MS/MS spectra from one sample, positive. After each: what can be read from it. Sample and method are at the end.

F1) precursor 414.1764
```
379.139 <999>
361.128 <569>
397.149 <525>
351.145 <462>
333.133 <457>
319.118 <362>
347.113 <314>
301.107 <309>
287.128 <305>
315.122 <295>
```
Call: Likely formula C19H24O9 ([M+NH4]+, ion C19H28NO9+). (p = 0.98). tR 281 s.
Fragment ions: 397.149 C19H25O9+ (NH3 lost) | 379.139 C19H23O8+ (H2O + NH3 lost) | 361.128 C19H21O7+ (2 H2O + NH3 lost) | 351.145 C18H23O7+ (CH5NO2 lost) | 347.113 C18H19O7+ (CH9NO2 lost) | 333.133 C18H21O6+ (CH7NO3 lost) | 319.118 C17H19O6+ (C2H9NO3 lost) | 315.122 C18H19O5+ (CH9NO4 lost) | 301.107 C17H17O5+ | 287.128 C17H19O4+

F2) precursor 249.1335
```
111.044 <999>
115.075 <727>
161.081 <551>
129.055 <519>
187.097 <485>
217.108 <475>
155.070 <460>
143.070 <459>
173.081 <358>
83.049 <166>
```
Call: Likely formula C11H20O6 ([M+H]+, ion C11H21O6+). (p = 0.99). tR 288 s.
Fragment ions: 217.108 C10H17O5+ (CH4O lost) | 187.097 C9H15O4+ (C2H6O2 lost) | 173.081 C8H13O4+ (C3H8O2 lost) | 161.081 C7H13O4+ (C4H8O2 lost) | 155.070 C8H11O3+ (C3H10O3 lost) | 143.070 C7H11O3+ | 129.055 C6H9O3+ | 115.075 C6H11O2+ | 111.044 C6H7O2+ | 83.049 C5H7O+
Candidates for C11H20O6 [M+H]+, with the chance of each: 6-O-[2-(2-hydroxyethoxy)ethyl] 1-O-methyl hexanedioate, COC(=O)CCCCC(=O)OCCOCCO (in silico): 0.13 | O=C(O)CCCCCC(=O)OCCOCCO (in silico): 0.04 | other: 0.83

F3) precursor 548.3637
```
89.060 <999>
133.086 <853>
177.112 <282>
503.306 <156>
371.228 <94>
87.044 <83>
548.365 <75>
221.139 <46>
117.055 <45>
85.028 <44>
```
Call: Likely formula C24H50O12 ([M+NH4]+, ion C24H54NO12+). (p = 0.94). tR 256 s.
Fragment ions: 548.365 C24H54NO12+ (precursor) | 503.306 C22H47O12+ (C2H7N lost) | 371.228 C16H35O9+ | 221.139 C10H21O5+ | 177.112 C8H17O4+ | 133.086 C6H13O3+ | 117.055 C5H9O3+ | 89.060 C4H9O2+ | 87.044 C4H7O2+ | 85.028 C4H5O2+
Candidates for C24H50O12 [M+NH4]+, with the chance of each: CCOCCOCCOCCOCCOCCOCCOCCOCCOCCOCCOCCO (in silico): 0.13 | other: 0.87

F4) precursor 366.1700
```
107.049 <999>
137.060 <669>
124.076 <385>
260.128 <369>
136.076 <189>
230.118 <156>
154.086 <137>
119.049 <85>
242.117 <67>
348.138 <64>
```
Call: Composition C22H24NO4+; not identified further. (p = 0.98). tR 280 s.
Fragment ions: 260.128 C15H18NO3+ | 242.117 C15H16NO2+ | 230.118 C14H16NO2+ | 154.086 C8H12NO2+ | 137.060 C8H9O2+ | 136.076 C8H10NO+ | 124.076 C7H10NO+ | 119.049 C8H7O+ | 107.049 C7H7O+

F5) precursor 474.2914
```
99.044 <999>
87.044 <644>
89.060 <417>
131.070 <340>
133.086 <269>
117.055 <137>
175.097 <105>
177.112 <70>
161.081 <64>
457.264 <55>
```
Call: Likely formula C20H40O11 ([M+NH4]+, ion C20H44NO11+). (p = 0.98). tR 293 s.
Fragment ions: 457.264 C20H41O11+ (NH3 lost) | 177.112 C8H17O4+ | 175.097 C8H15O4+ | 161.081 C7H13O4+ | 133.086 C6H13O3+ | 131.070 C6H11O3+ | 117.055 C5H9O3+ | 99.044 C5H7O2+ | 89.060 C4H9O2+ | 87.044 C4H7O2+
Candidates for C20H40O11 [M+NH4]+, with the chance of each: COC(=O)CCOCCOCCOCCOCCOCCOCCOCCOCCO: 0.45 | other: 0.55

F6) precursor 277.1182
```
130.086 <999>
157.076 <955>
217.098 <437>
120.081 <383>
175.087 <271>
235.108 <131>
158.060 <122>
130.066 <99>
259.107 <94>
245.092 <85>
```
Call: Likely formula C14H16N2O4 ([M+H]+, ion C14H17N2O4+). (p = 0.88). tR 263 s.
Fragment ions: 259.107 C14H15N2O3+ (H2O lost) | 245.092 C13H13N2O3+ (CH4O lost) | 235.108 C12H15N2O3+ (C2H2O lost) | 217.098 C12H13N2O2+ (C2H4O2 lost) | 175.087 C10H11N2O+ | 158.060 C10H8NO+ | 157.076 C10H9N2+ | 130.086 C6H12NO2+ | 130.066 C9H8N+ | 120.081 C8H10N+
Candidates for C14H16N2O4 [M+H]+, with the chance of each: COC(=O)C1CC2(O)c3ccccc3NC2N1C(C)=O: 0.14 | COC(=O)C(Cc1c(O)[nH]c2ccccc12)NC(C)=O: 0.05 | methyl 2-acetamido-3-(1-hydroxyindol-3-yl)propanoate, COC(=O)C(Cc1cn(O)c2ccccc12)NC(C)=O: 0.04 | other: 0.77

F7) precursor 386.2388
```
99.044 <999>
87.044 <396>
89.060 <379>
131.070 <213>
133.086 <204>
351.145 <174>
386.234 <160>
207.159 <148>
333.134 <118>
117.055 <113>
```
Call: Likely formula C16H32O9 ([M+NH4]+, ion C16H36NO9+). (p = 0.94). tR 268 s.
Fragment ions: 207.159 C10H23O4+ | 133.086 C6H13O3+ | 131.070 C6H11O3+ | 117.055 C5H9O3+ | 99.044 C5H7O2+ | 89.060 C4H9O2+ | 87.044 C4H7O2+
Candidates for C16H32O9 [M+NH4]+, with the chance of each: COC(=O)CCOCCOCCOCCOCCOCCOCCO: 0.27 | other: 0.73

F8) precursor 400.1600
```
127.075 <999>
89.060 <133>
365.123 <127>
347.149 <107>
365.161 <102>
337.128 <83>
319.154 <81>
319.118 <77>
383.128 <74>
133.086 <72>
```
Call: Likely formula C18H22O9 ([M+NH4]+, ion C18H26NO9+). (p = 0.97). tR 290 s.
Fragment ions: 365.123 C18H21O8+ (H2O + NH3 lost) | 337.128 C17H21O7+ (CH5NO2 lost) | 319.118 C17H19O6+ (CH7NO3 lost) | 133.086 C6H13O3+ | 127.075 C7H11O2+ | 89.060 C4H9O2+

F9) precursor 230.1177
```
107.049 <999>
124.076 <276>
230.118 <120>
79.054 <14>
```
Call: Composition C14H16NO2+; not identified further. (p = 1.00). tR 263 s.
Fragment ions: 230.118 C14H16NO2+ (precursor) | 124.076 C7H10NO+ | 107.049 C7H7O+

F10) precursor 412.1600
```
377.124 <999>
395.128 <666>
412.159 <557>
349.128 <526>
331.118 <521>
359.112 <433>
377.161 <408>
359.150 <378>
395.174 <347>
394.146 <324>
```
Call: Composition C19H26NO9+; not identified further. (p = 0.98). tR 250 s.
Fragment ions: 412.159 C19H26NO9+ (precursor) | 377.124 C19H21O8+ (H2O + NH3 lost) | 359.112 C19H19O7+ (2 H2O + NH3 lost) | 349.128 C18H21O7+ (CH5NO2 lost) | 331.118 C18H19O6+ (CH7NO3 lost)

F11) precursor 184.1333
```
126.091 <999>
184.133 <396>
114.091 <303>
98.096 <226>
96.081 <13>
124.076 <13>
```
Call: Composition C10H18NO2+; not identified further. (p = 1.00). tR 247 s.
Fragment ions: 184.133 C10H18NO2+ (precursor) | 126.091 C7H12NO+ (C3H6O lost) | 114.091 C6H12NO+ (C4H6O lost) | 98.096 C6H12N+ (C4H6O2 lost)

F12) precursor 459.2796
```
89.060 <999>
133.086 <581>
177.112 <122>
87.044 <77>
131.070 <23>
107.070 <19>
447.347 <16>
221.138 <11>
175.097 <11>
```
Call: [M+H]+ of C20H42O11: decaethylene glycol, OCCOCCOCCOCCOCCOCCOCCOCCOCCOCCO. (p = 0.92). tR 243 s.
Fragment ions: 177.112 C8H17O4+ (*CCOCCOCCOCCO) | 133.086 C6H13O3+ (*CCOCCOCCO) | 89.060 C4H9O2+ (*CCOCCO) | 87.044 C4H7O2+
Candidates for C20H42O11 [M+H]+, with the chance of each: decaethylene glycol, OCCOCCOCCOCCOCCOCCOCCOCCOCCOCCO: 0.92 | other: 0.08

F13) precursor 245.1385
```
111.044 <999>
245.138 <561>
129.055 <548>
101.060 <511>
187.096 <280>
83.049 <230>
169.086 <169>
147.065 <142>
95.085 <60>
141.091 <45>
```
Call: Composition C12H21O5+; not identified further. (p = 0.99). tR 276 s.
Fragment ions: 245.138 C12H21O5+ (precursor) | 187.096 C9H15O4+ (C3H6O lost) | 169.086 C9H13O3+ (C3H8O2 lost) | 147.065 C6H11O4+ (C6H10O lost) | 141.091 C8H13O2+ | 129.055 C6H9O3+ | 111.044 C6H7O2+ | 101.060 C5H9O2+ | 95.085 C7H11+ | 83.049 C5H7O+

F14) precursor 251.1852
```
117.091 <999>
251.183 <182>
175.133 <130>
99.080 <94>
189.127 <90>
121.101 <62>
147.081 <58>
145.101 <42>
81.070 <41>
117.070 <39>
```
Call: Likely formula C12H26O5 ([M+H]+, ion C12H27O5+). Class: Organooxygen compounds. (p = 0.98). tR 271 s.
Fragment ions: 251.183 C12H27O5+ (precursor) | 175.133 C9H19O3+ (C3H8O2 lost) | 121.101 C9H13+ | 117.091 C6H13O2+ | 99.080 C6H11O+ | 81.070 C6H9+

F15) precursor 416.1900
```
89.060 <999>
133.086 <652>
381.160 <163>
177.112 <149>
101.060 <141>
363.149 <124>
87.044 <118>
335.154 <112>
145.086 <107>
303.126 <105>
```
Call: Likely formula C19H26O9 ([M+NH4]+, ion C19H30NO9+). (p = 0.92). tR 291 s.
Fragment ions: 177.112 C8H17O4+ | 145.086 C7H13O3+ | 133.086 C6H13O3+ | 101.060 C5H9O2+ | 89.060 C4H9O2+ | 87.044 C4H7O2+

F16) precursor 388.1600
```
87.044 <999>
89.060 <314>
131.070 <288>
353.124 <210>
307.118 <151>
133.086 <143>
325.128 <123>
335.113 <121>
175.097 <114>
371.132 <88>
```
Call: Likely formula C17H22O9 ([M+NH4]+, ion C17H26NO9+). (p = 0.96). tR 255 s.
Fragment ions: 353.124 C17H21O8+ (H2O + NH3 lost) | 335.113 C17H19O7+ (2 H2O + NH3 lost) | 325.128 C16H21O7+ (CH5NO2 lost) | 307.118 C16H19O6+ (CH7NO3 lost) | 175.097 C8H15O4+ | 133.086 C6H13O3+ | 131.070 C6H11O3+ | 89.060 C4H9O2+ | 87.044 C4H7O2+

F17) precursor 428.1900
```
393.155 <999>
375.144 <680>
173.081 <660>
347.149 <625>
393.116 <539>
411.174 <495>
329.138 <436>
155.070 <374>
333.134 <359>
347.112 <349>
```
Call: Likely formula C20H26O9 ([M+NH4]+, ion C20H30NO9+). (p = 0.93). tR 283 s.
Fragment ions: 393.155 C20H25O8+ (H2O + NH3 lost) | 375.144 C20H23O7+ (2 H2O + NH3 lost) | 347.149 C19H23O6+ (CH7NO3 lost) | 347.112 C18H19O7+ (C2H11NO2 lost) | 333.134 C18H21O6+ (C2H9NO3 lost) | 329.138 C19H21O5+ (CH9NO4 lost) | 173.081 C8H13O4+ | 155.070 C8H11O3+

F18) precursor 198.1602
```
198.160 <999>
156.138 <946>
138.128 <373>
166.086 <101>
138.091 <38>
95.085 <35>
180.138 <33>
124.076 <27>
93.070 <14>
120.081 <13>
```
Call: Composition C10H20N3O+; not identified further. (p = 0.96). tR 263 s.
Fragment ions: 198.160 C10H20N3O+ (precursor) | 156.138 C9H18NO+ (CH2N2 lost) | 138.128 C9H16N+ (CH4N2O lost)

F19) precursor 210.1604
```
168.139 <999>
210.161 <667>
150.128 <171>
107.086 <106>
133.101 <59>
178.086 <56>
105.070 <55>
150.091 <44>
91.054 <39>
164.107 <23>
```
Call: Likely formula C11H19N3O ([M+H]+, ion C11H20N3O+). (p = 0.89). tR 289 s.
Fragment ions: 210.161 C11H20N3O+ (precursor) | 168.139 C10H18NO+ (CH2N2 lost) | 150.128 C10H16N+ (CH4N2O lost) | 150.091 C9H12NO+ (C2H8N2 lost) | 133.101 C10H13+ (CH7N3O lost) | 107.086 C8H11+ | 105.070 C8H9+

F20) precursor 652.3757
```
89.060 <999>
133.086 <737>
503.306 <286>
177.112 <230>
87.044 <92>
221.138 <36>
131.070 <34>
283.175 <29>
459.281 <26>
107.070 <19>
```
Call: Likely formula C27H54O16 ([M+NH4]+, ion C27H58NO16+). Class: Organooxygen compounds. (p = 0.96). tR 247 s.
Fragment ions: 503.306 C22H47O12+ | 177.112 C8H17O4+ | 133.086 C6H13O3+ | 89.060 C4H9O2+ | 87.044 C4H7O2+
Candidates for C27H54O16 [M+NH4]+, with the chance of each: OCCOCCOCCOCCOCCOCCOCCOCCOCCOCCOCCOC1OCC(O)C(O)C1O (in silico): 0.13 | OCCOCCOCCOCCOCCOCCOCCOCCOCCOCCOCCOC1OC(CO)C(O)C1O (in silico): 0.03 | COC(=O)C(O)C(O)COCCOCCOCCOCCOCCOCCOCCOCCOCCOCCOCCO (in silico): 0.03 | other: 0.81

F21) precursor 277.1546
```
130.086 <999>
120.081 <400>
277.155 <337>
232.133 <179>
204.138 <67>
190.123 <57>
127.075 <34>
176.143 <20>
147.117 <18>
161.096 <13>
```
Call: Likely formula C15H20N2O3 ([M+H]+, ion C15H21N2O3+). Class: Carboxylic acids and derivatives. (p = 0.85). tR 260 s.
Fragment ions: 277.155 C15H21N2O3+ (precursor) | 232.133 C14H18NO2+ (CH3NO lost) | 204.138 C13H18NO+ (C2H3NO2 lost) | 190.123 C12H16NO+ (C3H5NO2 lost) | 130.086 C6H12NO2+ | 120.081 C8H10N+

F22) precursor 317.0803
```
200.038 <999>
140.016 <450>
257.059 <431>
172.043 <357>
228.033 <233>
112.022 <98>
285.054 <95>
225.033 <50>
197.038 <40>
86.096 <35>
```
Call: Likely formula C12H16N2O6S ([M+H]+, ion C12H17N2O6S+). Class: Carboxylic acids and derivatives. (p = 0.97). tR 262 s.
Fragment ions: 285.054 C11H13N2O5S+ (CH4O lost) | 257.059 C10H13N2O4S+ (C2H4O2 lost) | 228.033 C9H10NO4S+ (C3H7NO2 lost) | 225.033 C9H9N2O3S+ (C3H8O3 lost) | 200.038 C8H10NO3S+ | 197.038 C8H9N2O2S+ | 172.043 C7H10NO2S+ | 140.016 C6H6NOS+ | 112.022 C5H6NS+
Candidates for C12H16N2O6S [M+H]+, with the chance of each: COC(=O)CNC(=O)C1CSC2(C(=O)OC)CCC(=O)N12 (in silico): 0.11 | other: 0.89

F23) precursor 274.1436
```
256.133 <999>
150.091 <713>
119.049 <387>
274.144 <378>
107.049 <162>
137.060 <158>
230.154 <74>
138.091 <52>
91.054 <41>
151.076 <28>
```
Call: Likely formula C16H19NO3 ([M+H]+, ion C16H20NO3+). (p = 0.96). tR 248 s.
Fragment ions: 274.144 C16H20NO3+ (precursor) | 256.133 C16H18NO2+ (H2O lost) | 230.154 C15H20NO+ (CO2 lost) | 150.091 C9H12NO+ | 138.091 C8H12NO+ | 137.060 C8H9O2+ | 119.049 C8H7O+ | 107.049 C7H7O+ | 91.054 C7H7+

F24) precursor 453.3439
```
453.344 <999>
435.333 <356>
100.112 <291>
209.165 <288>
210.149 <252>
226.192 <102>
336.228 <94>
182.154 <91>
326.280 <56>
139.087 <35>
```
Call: Composition C24H45N4O4+; not identified further. Class: Lactams. (p = 1.00). tR 279 s.
Fragment ions: 453.344 C24H45N4O4+ (precursor) | 435.333 C24H43N4O3+ (H2O lost) | 336.228 C18H30N3O3+ | 326.280 C18H36N3O2+ | 226.192 C12H24N3O+ | 210.149 C12H20NO2+ | 209.165 C12H21N2O+ | 182.154 C11H20NO+ | 139.087 C7H11N2O+ | 100.112 C6H14N+

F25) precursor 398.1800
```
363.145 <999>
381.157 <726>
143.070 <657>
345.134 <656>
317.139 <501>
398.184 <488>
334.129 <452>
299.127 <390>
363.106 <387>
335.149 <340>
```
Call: Composition C19H28NO8+; not identified further. (p = 1.00). tR 265 s.
Fragment ions: 398.184 C19H28NO8+ (precursor) | 363.145 C19H23O7+ (H2O + NH3 lost) | 345.134 C19H21O6+ (2 H2O + NH3 lost) | 335.149 C18H23O6+ (CH5NO2 lost) | 334.129 C17H20NO6+ (C2H8O2 lost) | 317.139 C18H21O5+ (CH7NO3 lost) | 299.127 C18H19O4+ (CH9NO4 lost) | 143.070 C7H11O3+

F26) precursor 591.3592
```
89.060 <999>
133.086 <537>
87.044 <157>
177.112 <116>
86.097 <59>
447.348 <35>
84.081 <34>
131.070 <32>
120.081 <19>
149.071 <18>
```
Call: [M+H]+ of C26H54O14. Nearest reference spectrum HO-PEG13-OH, OCCOCCOCCOCCOCCOCCOCCOCCOCCOCCOCCOCCOCCO; the fit is partial, so an isomer is as likely. tR 276 s.
Fragment ions: 177.112 C8H17O4+ | 133.086 C6H13O3+ | 131.070 C6H11O3+ | 89.060 C4H9O2+ | 87.044 C4H7O2+

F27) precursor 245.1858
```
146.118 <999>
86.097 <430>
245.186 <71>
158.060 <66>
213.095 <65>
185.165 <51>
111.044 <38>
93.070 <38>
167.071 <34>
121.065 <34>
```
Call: Likely formula C12H24N2O3 ([M+H]+, ion C12H25N2O3+). Class: Carboxylic acids and derivatives. (p = 0.93). tR 256 s.
Fragment ions: 245.186 C12H25N2O3+ (precursor) | 185.165 C10H21N2O+ (C2H4O2 lost) | 146.118 C7H16NO2+ (C5H9NO lost) | 86.097 C5H12N+
Candidates for C12H24N2O3 [M+H]+, with the chance of each: COC(=O)C(CC(C)C)NC(=O)C(N)C(C)C: 0.12 | other: 0.88

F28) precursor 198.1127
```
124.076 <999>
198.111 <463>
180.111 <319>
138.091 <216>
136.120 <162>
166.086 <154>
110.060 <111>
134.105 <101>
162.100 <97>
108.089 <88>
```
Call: Composition C10H16NO3+; not identified further. (p = 0.99). tR 294 s.
Fragment ions: 198.111 C10H16NO3+ (precursor) | 166.086 C9H12NO2+ (CH4O lost) | 138.091 C8H12NO+ (C2H4O2 lost) | 124.076 C7H10NO+ (C3H6O2 lost) | 110.060 C6H8NO+ (C4H8O2 lost)

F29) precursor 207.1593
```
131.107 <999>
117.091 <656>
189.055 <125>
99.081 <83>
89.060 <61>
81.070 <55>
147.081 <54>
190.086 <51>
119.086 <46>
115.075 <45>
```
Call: Likely formula C10H22O4 ([M+H]+, ion C10H23O4+). (p = 0.95). tR 268 s.
Fragment ions: 131.107 C7H15O2+ (C3H8O2 lost) | 119.086 C9H11+ (CH12O4 lost) | 117.091 C6H13O2+ (C4H10O2 lost) | 99.081 C6H11O+ | 89.060 C4H9O2+ | 81.070 C6H9+

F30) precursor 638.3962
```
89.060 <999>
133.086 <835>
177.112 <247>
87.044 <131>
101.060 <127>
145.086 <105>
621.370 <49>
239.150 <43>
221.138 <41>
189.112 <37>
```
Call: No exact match. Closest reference: HO-PEG13-OH, OCCOCCOCCOCCOCCOCCOCCOCCOCCOCCOCCOCCOCCO ([M+NH4]+ 608.3852), shifted by +30.0106 (+CH2O). That gives C27H56O15 ([M+NH4]+). Treat the relationship as a lead only. tR 261 s.
Fragment ions: 221.138 C10H21O5+ | 177.112 C8H17O4+ | 133.086 C6H13O3+ | 89.060 C4H9O2+ | 87.044 C4H7O2+

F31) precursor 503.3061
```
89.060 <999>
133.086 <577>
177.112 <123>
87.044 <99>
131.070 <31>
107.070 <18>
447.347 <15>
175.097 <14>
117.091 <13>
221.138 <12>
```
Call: undecaethylene glycol, C22H46O12, [M+H]+, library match (level 2). SMILES OCCOCCOCCOCCOCCOCCOCCOCCOCCOCCOCCO. Class: Organic oxygen compounds > Organooxygen compounds. tR 255 s.
Fragment ions: 221.138 C10H21O5+ (*CCOCCOCCOCCOCCO) | 177.112 C8H17O4+ (*CCOCCOCCOCCO) | 175.097 C8H15O4+ | 133.086 C6H13O3+ (*CCOCCOCCO) | 131.070 C6H11O3+ | 117.091 C6H13O2+ | 107.070 C4H11O3+ (*OCCOCCO) | 89.060 C4H9O2+ (*CCOCCO) | 87.044 C4H7O2+

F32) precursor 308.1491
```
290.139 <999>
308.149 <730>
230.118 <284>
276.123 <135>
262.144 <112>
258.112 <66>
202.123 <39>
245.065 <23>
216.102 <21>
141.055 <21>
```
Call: Composition C16H22NO5+; not identified further. (p = 1.00). tR 258 s.
Fragment ions: 308.149 C16H22NO5+ (precursor) | 290.139 C16H20NO4+ (H2O lost) | 276.123 C15H18NO4+ (CH4O lost) | 262.144 C15H20NO3+ (CH2O2 lost) | 258.112 C15H16NO3+ (CH6O2 lost) | 230.118 C14H16NO2+ (C2H6O3 lost)

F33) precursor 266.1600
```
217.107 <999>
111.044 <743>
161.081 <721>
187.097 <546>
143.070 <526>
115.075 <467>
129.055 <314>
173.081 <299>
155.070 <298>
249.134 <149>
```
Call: Composition C11H24NO6+; not identified further. (p = 1.00). tR 288 s.
Fragment ions: 249.134 C11H21O6+ (NH3 lost) | 217.107 C10H17O5+ (CH7NO lost) | 187.097 C9H15O4+ (C2H9NO2 lost) | 173.081 C8H13O4+ (C3H11NO2 lost) | 161.081 C7H13O4+ | 155.070 C8H11O3+ | 143.070 C7H11O3+ | 129.055 C6H9O3+ | 115.075 C6H11O2+ | 111.044 C6H7O2+

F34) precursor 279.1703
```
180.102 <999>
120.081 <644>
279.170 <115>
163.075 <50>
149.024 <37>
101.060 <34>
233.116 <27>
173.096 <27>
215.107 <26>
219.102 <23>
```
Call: Likely formula C15H22N2O3 ([M+H]+, ion C15H23N2O3+). Class: Carboxylic acids and derivatives. (p = 0.95). tR 281 s.
Fragment ions: 279.170 C15H23N2O3+ (precursor) | 180.102 C10H14NO2+ (C5H9NO lost) | 163.075 C10H11O2+ | 120.081 C8H10N+

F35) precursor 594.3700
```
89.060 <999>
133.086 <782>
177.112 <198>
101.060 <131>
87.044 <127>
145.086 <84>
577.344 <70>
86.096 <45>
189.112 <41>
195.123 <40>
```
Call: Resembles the [M+NH4]+ spectrum of dodecaethylene glycol (OCCOCCOCCOCCOCCOCCOCCOCCOCCOCCOCCOCCO, m/z 564.3590); the precursor differs by +CH2O. That gives C25H52O14 ([M+NH4]+). Treat the relationship as a lead only. tR 252 s.
Fragment ions: 577.344 C25H53O14+ (NH3 lost) | 177.112 C8H17O4+ | 133.086 C6H13O3+ | 89.060 C4H9O2+ | 87.044 C4H7O2+

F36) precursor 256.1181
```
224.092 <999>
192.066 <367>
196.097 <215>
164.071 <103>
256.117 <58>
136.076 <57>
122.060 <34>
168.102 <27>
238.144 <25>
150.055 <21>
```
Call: Composition C12H18NO5+; not identified further. (p = 1.00). tR 282 s.
Fragment ions: 256.117 C12H18NO5+ (precursor) | 224.092 C11H14NO4+ (CH4O lost) | 196.097 C10H14NO3+ (C2H4O2 lost) | 192.066 C10H10NO3+ (C2H8O2 lost) | 164.071 C9H10NO2+ (C3H8O3 lost) | 136.076 C8H10NO+

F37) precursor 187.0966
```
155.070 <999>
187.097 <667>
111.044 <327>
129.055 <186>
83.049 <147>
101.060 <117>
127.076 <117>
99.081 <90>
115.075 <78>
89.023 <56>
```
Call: Composition C9H15O4+; not identified further. (p = 0.99). tR 286 s.
Fragment ions: 187.097 C9H15O4+ (precursor) | 155.070 C8H11O3+ (CH4O lost) | 129.055 C6H9O3+ (C3H6O lost) | 127.076 C7H11O2+ (C2H4O2 lost) | 115.075 C6H11O2+ (C3H4O2 lost) | 111.044 C6H7O2+ (C3H8O2 lost) | 101.060 C5H9O2+ (C4H6O2 lost) | 99.081 C6H11O+ (C3H4O3 lost) | 89.023 C3H5O3+ (C6H10O lost) | 83.049 C5H7O+

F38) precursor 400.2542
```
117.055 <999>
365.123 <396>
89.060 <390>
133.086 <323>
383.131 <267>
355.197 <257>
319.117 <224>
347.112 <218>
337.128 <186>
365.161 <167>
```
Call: Likely formula C17H34O9 ([M+NH4]+, ion C17H38NO9+). Class: Carboxylic acids and derivatives. (p = 0.96). tR 244 s.
Fragment ions: 355.197 C15H31O9+ (C2H7N lost) | 133.086 C6H13O3+ | 117.055 C5H9O3+ | 89.060 C4H9O2+
Candidates for C17H34O9 [M+NH4]+, with the chance of each: CCOC(=O)CCOCCOCCOCCOCCOCCOCCO: 0.44 | CCOCCOCCOCCOCCOCCOCCOCC(=O)OC: 0.03 | other: 0.53

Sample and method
Source given for the study: environmental samples
Instrument: Q Exactive
Study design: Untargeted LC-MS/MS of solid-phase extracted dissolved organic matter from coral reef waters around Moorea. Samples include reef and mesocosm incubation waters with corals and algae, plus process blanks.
Extract: solid-phase extraction (PPL)
Setting: coral reef, Moorea
Material: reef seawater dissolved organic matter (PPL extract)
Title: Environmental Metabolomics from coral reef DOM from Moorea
